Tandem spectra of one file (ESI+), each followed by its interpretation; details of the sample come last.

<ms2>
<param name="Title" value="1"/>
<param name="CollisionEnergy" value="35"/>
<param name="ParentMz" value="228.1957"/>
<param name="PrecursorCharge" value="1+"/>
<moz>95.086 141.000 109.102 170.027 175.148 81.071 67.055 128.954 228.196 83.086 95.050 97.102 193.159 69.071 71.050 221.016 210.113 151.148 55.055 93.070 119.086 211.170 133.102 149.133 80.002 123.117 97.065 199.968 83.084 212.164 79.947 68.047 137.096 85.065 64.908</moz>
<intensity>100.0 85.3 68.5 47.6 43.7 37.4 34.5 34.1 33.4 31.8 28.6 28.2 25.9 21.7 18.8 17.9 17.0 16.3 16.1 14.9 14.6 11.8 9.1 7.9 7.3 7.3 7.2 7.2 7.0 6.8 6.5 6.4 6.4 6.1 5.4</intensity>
<assignment>"C7H11+" "" "C8H13+" "" "C13H19+" "C6H9+" "C5H7+" "" "C13H26NO2+ (precursor)" "C6H11+" "C6H7O+" "C7H13+" "C13H21O+" "C5H9+" "C4H7O+" "" "" "C11H19+" "C4H7+" "C7H9+" "C9H11+" "C13H23O2+" "C10H13+" "C11H17+" "" "C9H15+" "C6H9O+" "" "" "C12H22NO2+" "" "" "" "C5H9O+" ""</assignment>
</ms2>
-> The ion is C13H26NO2+. Retention 434 s.

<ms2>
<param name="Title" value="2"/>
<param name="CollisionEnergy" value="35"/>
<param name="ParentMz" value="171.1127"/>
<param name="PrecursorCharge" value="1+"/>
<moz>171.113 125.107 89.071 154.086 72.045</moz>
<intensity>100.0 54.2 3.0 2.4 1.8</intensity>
<assignment>"C8H15N2O2+ (precursor)" "C7H13N2+" "C3H9N2O+" "C8H12NO2+" ""</assignment>
</ms2>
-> Likely formula C8H14N2O2 ([M+H]+, ion C8H15N2O2+). Class: Carboxylic acids and derivatives. Retention 432 s.
Chance of each structure for C8H14N2O2 [M+H]+: CC1=NCCCCC(C(=O)O)N1: 5% | 2-amino-4-(3,4-dihydro-2H-pyrrol-5-yl)butanoic acid, NC(CCC1=NCCC1)C(=O)O: 5% | something else: 90%

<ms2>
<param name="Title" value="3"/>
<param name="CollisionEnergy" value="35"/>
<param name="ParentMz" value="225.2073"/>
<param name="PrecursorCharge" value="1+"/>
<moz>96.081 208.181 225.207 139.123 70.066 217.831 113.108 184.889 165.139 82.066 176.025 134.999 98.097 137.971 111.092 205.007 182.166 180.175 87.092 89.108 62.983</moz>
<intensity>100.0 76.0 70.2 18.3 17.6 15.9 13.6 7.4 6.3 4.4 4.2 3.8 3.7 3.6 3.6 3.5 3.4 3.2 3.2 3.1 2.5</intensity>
<assignment>"C6H10N+" "C12H22N3+" "C12H25N4+ (precursor)" "C8H15N2+" "C4H8N+" "" "C6H13N2+" "" "C10H17N2+" "C5H8N+" "" "" "" "" "" "" "" "" "" "" ""</assignment>
</ms2>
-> Likely formula C12H24N4 ([M+H]+, ion C12H25N4+). Retention 434 s.
Chance of each structure for C12H24N4 [M+H]+: CC1CC2NC(C)NC3NC(C)CC(N1)C23: 14% | 5,12-dimethyl-1,4,8,11-tetrazacyclotetradeca-4,11-diene, CC1=NCCNCCC(C)=NCCNCC1: 10% | CC1CC2NC(C)CC3NC(C)CC(N1)N32: 4% | something else: 72%

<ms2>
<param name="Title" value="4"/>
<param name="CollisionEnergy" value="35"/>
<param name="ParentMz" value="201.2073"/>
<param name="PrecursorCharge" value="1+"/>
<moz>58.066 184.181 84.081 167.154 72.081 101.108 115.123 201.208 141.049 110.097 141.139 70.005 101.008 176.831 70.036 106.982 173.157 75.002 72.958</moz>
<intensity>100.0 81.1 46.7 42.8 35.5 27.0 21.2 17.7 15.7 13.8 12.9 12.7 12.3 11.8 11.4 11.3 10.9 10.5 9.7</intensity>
<assignment>"C3H8N+" "C10H22N3+" "C5H10N+" "" "C4H10N+" "C5H13N2+" "C6H15N2+" "C10H25N4+ (precursor)" "" "C7H12N+" "C8H17N2+" "" "" "" "" "" "" "" ""</assignment>
</ms2>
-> Likely formula C10H24N4 ([M+H]+, ion C10H25N4+). Class: Organonitrogen compounds. Retention 441 s.
Chance of each structure for C10H24N4 [M+H]+: Cyclam, C1CNCCNCCCNCCNC1: 30% | 3-[4-(3-aminopropyl)piperazin-1-yl]propan-1-amine, NCCCN1CCN(CCCN)CC1: 12% | something else: 58%

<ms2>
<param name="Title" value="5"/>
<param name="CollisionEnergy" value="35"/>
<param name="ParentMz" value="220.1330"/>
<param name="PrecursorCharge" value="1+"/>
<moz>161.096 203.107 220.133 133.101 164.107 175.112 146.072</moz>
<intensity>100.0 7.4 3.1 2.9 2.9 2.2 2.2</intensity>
<assignment>"C11H13O+" "C13H15O2+" "C13H18NO2+ (precursor)" "" "" "" ""</assignment>
</ms2>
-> The ion is C13H18NO2+. Retention 428 s.

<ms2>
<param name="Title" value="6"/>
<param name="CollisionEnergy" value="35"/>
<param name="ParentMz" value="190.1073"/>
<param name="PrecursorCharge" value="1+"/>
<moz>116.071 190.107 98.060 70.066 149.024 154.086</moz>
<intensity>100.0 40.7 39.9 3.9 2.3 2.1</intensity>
<assignment>"C5H10NO2+" "C8H16NO4+ (precursor)" "C5H8NO+" "" "" ""</assignment>
</ms2>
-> The ion is C8H16NO4+. Class: Carboxylic acids and derivatives. Retention 435 s.

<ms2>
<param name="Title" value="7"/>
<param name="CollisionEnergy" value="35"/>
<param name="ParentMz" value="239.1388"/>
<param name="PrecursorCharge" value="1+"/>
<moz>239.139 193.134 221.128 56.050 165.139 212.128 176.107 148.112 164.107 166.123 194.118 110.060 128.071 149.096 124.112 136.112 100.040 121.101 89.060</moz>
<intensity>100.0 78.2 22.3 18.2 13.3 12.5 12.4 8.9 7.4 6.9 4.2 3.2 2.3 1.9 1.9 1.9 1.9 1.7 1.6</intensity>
<assignment>"C12H19N2O3+ (precursor)" "C11H17N2O+" "C12H17N2O2+" "C3H6N+" "C10H17N2+" "C11H18NO3+" "C11H14NO+" "C10H14N+" "C10H14NO+" "C10H16NO+" "C11H16NO2+" "C6H8NO+" "" "" "" "" "" "" ""</assignment>
</ms2>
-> The ion is C12H19N2O3+. Class: Carboxylic acids and derivatives. Retention 444 s.

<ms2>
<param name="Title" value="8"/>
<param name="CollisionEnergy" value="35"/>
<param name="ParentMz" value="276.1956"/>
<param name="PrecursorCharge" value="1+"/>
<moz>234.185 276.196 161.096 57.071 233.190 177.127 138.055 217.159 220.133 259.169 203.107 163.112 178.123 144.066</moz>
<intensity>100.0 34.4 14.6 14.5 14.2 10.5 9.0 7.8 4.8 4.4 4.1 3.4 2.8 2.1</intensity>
<assignment>"C15H24NO+" "C17H26NO2+ (precursor)" "C11H13O+" "C4H9+" "C16H25O+" "C12H17O+" "C7H8NO2+" "C15H21O+" "C13H18NO2+" "C17H23O2+" "C13H15O2+" "" "" ""</assignment>
</ms2>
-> The ion is C17H26NO2+. Retention 431 s.

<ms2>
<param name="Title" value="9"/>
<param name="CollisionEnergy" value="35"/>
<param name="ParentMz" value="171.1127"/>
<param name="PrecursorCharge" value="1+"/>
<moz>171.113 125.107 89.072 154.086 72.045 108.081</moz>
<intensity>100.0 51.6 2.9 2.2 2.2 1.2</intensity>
<assignment>"C8H15N2O2+ (precursor)" "C7H13N2+" "C3H9N2O+" "C8H12NO2+" "C3H6NO+" ""</assignment>
</ms2>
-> Likely formula C8H14N2O2 ([M+H]+, ion C8H15N2O2+). Class: Carboxylic acids and derivatives. Retention 443 s.

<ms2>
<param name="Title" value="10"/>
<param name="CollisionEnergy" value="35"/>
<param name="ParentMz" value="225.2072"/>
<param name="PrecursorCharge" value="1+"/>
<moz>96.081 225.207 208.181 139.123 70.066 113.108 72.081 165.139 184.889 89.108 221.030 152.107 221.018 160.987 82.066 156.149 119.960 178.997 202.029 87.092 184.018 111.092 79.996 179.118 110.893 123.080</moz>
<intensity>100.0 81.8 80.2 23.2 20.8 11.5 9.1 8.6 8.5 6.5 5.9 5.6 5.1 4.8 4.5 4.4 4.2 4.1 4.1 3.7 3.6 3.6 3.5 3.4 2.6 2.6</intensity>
<assignment>"C6H10N+" "C12H25N4+ (precursor)" "C12H22N3+" "C8H15N2+" "C4H8N+" "C6H13N2+" "C4H10N+" "C10H17N2+" "" "C4H13N2+" "" "" "" "" "C5H8N+" "C8H18N3+" "" "" "" "" "" "" "" "" "" ""</assignment>
</ms2>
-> Likely formula C12H24N4 ([M+H]+, ion C12H25N4+). Retention 423 s.
Chance of each structure for C12H24N4 [M+H]+: CC1CC2NC(C)NC3NC(C)CC(N1)C23: 14% | 5,12-dimethyl-1,4,8,11-tetrazacyclotetradeca-4,11-diene, CC1=NCCNCCC(C)=NCCNCC1: 10% | CC1CC2NC(C)CC3NC(C)CC(N1)N32: 4% | something else: 72%

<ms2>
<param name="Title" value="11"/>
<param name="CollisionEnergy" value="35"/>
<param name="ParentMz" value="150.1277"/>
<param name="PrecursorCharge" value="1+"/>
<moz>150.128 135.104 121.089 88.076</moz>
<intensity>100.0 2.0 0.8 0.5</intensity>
<assignment>"C10H16N+ (precursor)" "C9H13N+•" "C8H11N+•" ""</assignment>
</ms2>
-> The ion is C10H16N+. Retention 428 s.

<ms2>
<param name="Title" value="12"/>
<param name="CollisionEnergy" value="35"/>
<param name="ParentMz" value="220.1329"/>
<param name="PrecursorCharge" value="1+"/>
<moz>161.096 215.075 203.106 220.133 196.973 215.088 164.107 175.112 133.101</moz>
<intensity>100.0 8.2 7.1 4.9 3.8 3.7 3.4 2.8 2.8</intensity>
<assignment>"C11H13O+" "" "C13H15O2+" "C13H18NO2+ (precursor)" "" "" "" "" ""</assignment>
</ms2>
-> The ion is C13H18NO2+. Retention 439 s.

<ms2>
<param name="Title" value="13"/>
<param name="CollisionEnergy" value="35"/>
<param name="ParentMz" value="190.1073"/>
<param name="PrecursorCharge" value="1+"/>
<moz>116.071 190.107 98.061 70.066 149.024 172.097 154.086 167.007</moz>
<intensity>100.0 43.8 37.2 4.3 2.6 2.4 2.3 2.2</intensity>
<assignment>"C5H10NO2+" "C8H16NO4+ (precursor)" "C5H8NO+" "C4H8N+" "" "" "" ""</assignment>
</ms2>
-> The ion is C8H16NO4+. Class: Carboxylic acids and derivatives. Retention 424 s.

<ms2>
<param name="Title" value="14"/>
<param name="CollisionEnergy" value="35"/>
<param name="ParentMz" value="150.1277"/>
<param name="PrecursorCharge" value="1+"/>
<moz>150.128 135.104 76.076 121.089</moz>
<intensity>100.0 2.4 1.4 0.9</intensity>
<assignment>"C10H16N+ (precursor)" "C9H13N+•" "" "C8H11N+•"</assignment>
</ms2>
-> The ion is C10H16N+. Retention 441 s.

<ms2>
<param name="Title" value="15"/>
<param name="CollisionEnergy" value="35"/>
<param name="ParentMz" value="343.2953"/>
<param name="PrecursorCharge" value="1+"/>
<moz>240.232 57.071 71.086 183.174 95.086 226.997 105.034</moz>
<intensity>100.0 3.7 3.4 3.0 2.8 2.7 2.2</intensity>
<assignment>"C15H30NO+" "C4H9+" "C5H11+" "" "C7H11+" "" ""</assignment>
</ms2>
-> [M]+, C19H39N2O3, CCCCCCCCCCCC(=O)NCCC[N+](C)(C)CC(=O)O, Lauramidopropyl betaine [level 2] Chain, branch and double-bond positions are not determined. Belongs to Organic acids and derivatives / Carboxylic acids and derivatives. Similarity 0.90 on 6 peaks. Retention 433 s.

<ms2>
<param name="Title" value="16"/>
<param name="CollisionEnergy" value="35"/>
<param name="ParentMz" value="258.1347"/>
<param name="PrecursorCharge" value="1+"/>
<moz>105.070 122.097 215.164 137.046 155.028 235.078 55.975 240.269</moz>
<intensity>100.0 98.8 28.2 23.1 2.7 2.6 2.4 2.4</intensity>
<assignment>"C8H9+" "C8H12N+" "" "C5H5N4O+" "" "" "" ""</assignment>
</ms2>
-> Formula C13H15N5O ([M+H]+), rings plus double bonds: 9. No structure assigned. Retention 430 s.

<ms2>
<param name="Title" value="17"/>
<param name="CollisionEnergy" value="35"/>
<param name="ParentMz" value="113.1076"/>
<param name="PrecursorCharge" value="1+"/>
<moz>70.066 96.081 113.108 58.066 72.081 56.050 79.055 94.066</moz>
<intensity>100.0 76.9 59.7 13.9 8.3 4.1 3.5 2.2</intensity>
<assignment>"C4H8N+" "C6H10N+" "C6H13N2+ (precursor)" "C3H8N+" "C4H10N+" "C3H6N+" "" ""</assignment>
</ms2>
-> Likely formula C6H12N2 ([M+H]+, ion C6H13N2+). Retention 429 s.

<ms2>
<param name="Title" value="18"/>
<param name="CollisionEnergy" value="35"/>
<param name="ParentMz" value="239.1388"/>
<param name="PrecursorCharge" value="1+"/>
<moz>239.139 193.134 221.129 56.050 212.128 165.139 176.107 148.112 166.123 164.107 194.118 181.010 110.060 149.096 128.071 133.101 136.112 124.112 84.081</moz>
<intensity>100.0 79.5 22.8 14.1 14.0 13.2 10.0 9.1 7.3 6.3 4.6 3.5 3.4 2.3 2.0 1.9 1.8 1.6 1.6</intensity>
<assignment>"C12H19N2O3+ (precursor)" "C11H17N2O+" "C12H17N2O2+" "C3H6N+" "C11H18NO3+" "C10H17N2+" "C11H14NO+" "C10H14N+" "C10H16NO+" "C10H14NO+" "C11H16NO2+" "" "C6H8NO+" "" "" "" "" "" ""</assignment>
</ms2>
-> The ion is C12H19N2O3+. Class: Carboxylic acids and derivatives. Retention 433 s.

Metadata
Instrument: Q Exactive
This injection: material: standard mix of compounds in water; run type: standard; method: HILIC positive mode DDA; sample source: Standards; chromatography: HILIC; SeQuant ZIC- pHILIC (150 x 2.1mm,5um)
Dataset: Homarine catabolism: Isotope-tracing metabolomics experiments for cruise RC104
